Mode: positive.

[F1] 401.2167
401.2196: 544 [precursor]
365.1471: 124
343.1300: 161
329.1724: 695
201.1120: 999 [C10H17O4+]
183.1016: 132 [C10H15O3+]
149.0961: 169 [C10H13O+]
137.0963: 128 [C9H13O+]
133.1010: 123 [C10H13+]
129.0547: 297 [C6H9O3+]
121.1015: 160 [C9H13+]
119.0860: 166 [C9H11+]
115.0869: 458
111.0444: 628 [C6H7O2+]
109.1016: 190 [C8H13+]
107.0860: 239 [C8H11+]
105.0703: 137 [C8H9+]
101.0601: 235 [C5H9O2+]
95.0861: 164 [C7H11+]
93.0703: 166 [C7H9+]
83.0497: 175 [C5H7O+]
81.0704: 150 [C6H9+]
Composition C20H33O8+; not identified further. Eluted at 9.7 min.

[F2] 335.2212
335.2214: 999 [precursor]
317.2120: 750 [C20H29O3+]
299.2020: 370 [C20H27O2+]
271.2071: 308 [C19H27O+]
257.1901: 544 [C18H25O+]
215.1795: 441 [C16H23+]
199.1491: 216 [C15H19+]
173.1326: 209 [C13H17+]
159.1167: 367 [C12H15+]
157.1014: 204 [C12H13+]
145.1014: 282 [C11H13+]
133.1012: 279 [C10H13+]
123.0809: 235 [C8H11O+]
121.1015: 266 [C9H13+]
119.0856: 292 [C9H11+]
109.1015: 337 [C8H13+]
107.0858: 348 [C8H11+]
105.0703: 246 [C8H9+]
95.0859: 351 [C7H11+]
93.0704: 241 [C7H9+]
89.0603: 379
81.0705: 327 [C6H9+]
Composition C20H31O4+; not identified further. Eluted at 9.7 min.
Structure candidates for C20H30O4 [M+H]+, most likely first: COC(=O)C1(C)CCCC2(C)C3CCC4(O)CC3(CCC12)CC4=O, p=0.07; COC(=O)C1(C)CCCC2(C)C1CCC13CC(CCC21)C(=O)C3O, p=0.03; other, p=0.90

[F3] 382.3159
365.2932: 109
347.2572: 107
329.2466: 41
277.1792: 44
263.1641: 43
201.1849: 182 [C12H25O2+]
177.1122: 59 [C8H17O4+]
172.1331: 234 [C9H18NO2+]
154.1226: 355 [C9H16NO+]
133.0860: 80 [C6H13O3+]
131.1067: 109 [C7H15O2+]
109.1014: 69 [C8H13+]
89.0602: 999 [C4H9O2+]
87.0446: 59 [C4H7O2+]
Composition C19H44NO6+; not identified further. Class: Organooxygen compounds. Eluted at 9.7 min.

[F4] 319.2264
319.2267: 457 [precursor]
301.2162: 395 [C20H29O2+]
301.1796: 172
283.2056: 155 [C20H27O+]
273.2211: 162
261.1848: 999 [C17H25O2+]
245.1536: 219 [C16H21O2+]
233.1535: 310 [C15H21O2+]
159.1169: 141 [C12H15+]
147.1168: 186 [C11H15+]
145.1012: 164 [C11H13+]
135.1167: 144 [C10H15+]
135.0804: 143 [C9H11O+]
133.1012: 136 [C10H13+]
121.1014: 255 [C9H13+]
119.0857: 178 [C9H11+]
109.1015: 296 [C8H13+]
107.0859: 282 [C8H11+]
97.0653: 138 [C6H9O+]
95.0860: 241 [C7H11+]
93.0703: 168 [C7H9+]
81.0704: 199 [C6H9+]
Composition C20H31O3+; not identified further. Eluted at 9.7 min.

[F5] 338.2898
321.2637: 301 [C17H37O5+]
299.0617: 96
259.2269: 48 [C15H31O3+]
245.2113: 72 [C14H29O3+]
215.2006: 96
201.1849: 131
157.1588: 93 [C10H21O+]
147.1016: 45 [C7H15O3+]
133.0860: 143
131.1068: 91 [C7H15O2+]
113.1328: 91 [C8H17+]
103.0758: 106 [C5H11O2+]
89.0603: 999
87.0810: 87 [C5H11O+]
87.0446: 85 [C4H7O2+]
Likely formula C17H36O5 ([M+NH4]+, ion C17H40NO5+). Class: Organooxygen compounds. Eluted at 9.8 min.

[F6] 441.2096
441.2103: 999 [precursor]
381.1885: 357 [C18H30NaO7+]
369.1521: 70 [C16H26NaO8+]
309.1302: 53
297.1309: 34 [C13H22NaO6+]
264.1088: 40
157.1006: 37
145.1010: 31 [C11H13+]
133.1013: 37 [C10H13+]
131.0858: 30 [C10H11+]
121.1015: 38 [C9H13+]
119.0858: 35 [C9H11+]
109.1016: 35 [C8H13+]
107.0858: 57 [C8H11+]
105.0702: 37 [C8H9+]
97.0652: 28 [C6H9O+]
95.0861: 55 [C7H11+]
93.0703: 37 [C7H9+]
89.0602: 53 [C4H9O2+]
83.0861: 31 [C6H11+]
83.0496: 34 [C5H7O+]
81.0704: 47 [C6H9+]
Likely formula C20H34O9 ([M+Na]+, ion C20H34NaO9+). Eluted at 9.8 min.

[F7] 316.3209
316.3215: 999 [precursor]
300.0621: 13
298.3104: 10 [C19H40NO+]
226.0431: 26
225.0435: 10
224.0640: 17
106.0866: 245
88.0762: 129
85.1017: 20 [C6H13+]
Composition C19H42NO2+; not identified further. Eluted at 9.9 min.

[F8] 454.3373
305.2684: 381
291.2530: 340 [C16H35O4+]
253.1648: 60 [C11H25O6+]
243.2319: 140 [C15H31O2+]
229.2160: 107 [C14H29O2+]
199.1692: 327 [C12H23O2+]
151.0965: 395 [C6H15O4+]
147.1017: 48 [C7H15O3+]
141.1640: 62 [C10H21+]
133.0861: 233 [C6H13O3+]
131.1069: 74 [C7H15O2+]
107.0860: 60 [C8H11+]
107.0708: 91 [C4H11O3+]
103.0757: 100 [C5H11O2+]
97.1018: 112 [C7H13+]
95.0859: 66 [C7H11+]
89.0603: 999 [C4H9O2+]
87.0811: 57 [C5H11O+]
87.0446: 195 [C4H7O2+]
85.1018: 565 [C6H13+]
83.0862: 96 [C6H11+]
81.0705: 53 [C6H9+]
Likely formula C22H44O8 ([M+NH4]+, ion C22H48NO8+). Eluted at 9.9 min.

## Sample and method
Source given for the study: environmental samples
MS platform: Q Exactive
Preparation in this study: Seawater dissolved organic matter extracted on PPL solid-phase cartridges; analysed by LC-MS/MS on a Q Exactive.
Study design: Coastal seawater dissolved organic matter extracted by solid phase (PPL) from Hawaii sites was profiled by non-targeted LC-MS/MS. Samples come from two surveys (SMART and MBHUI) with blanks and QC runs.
This injection: material: seawater dissolved organic matter (PPL extract); extract: PPL solid phase extraction; setting: coastal survey (SMART)
Dataset: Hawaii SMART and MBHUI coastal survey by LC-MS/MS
Keywords: DOM, Hawaii, Non-targeted LC-MS/MS
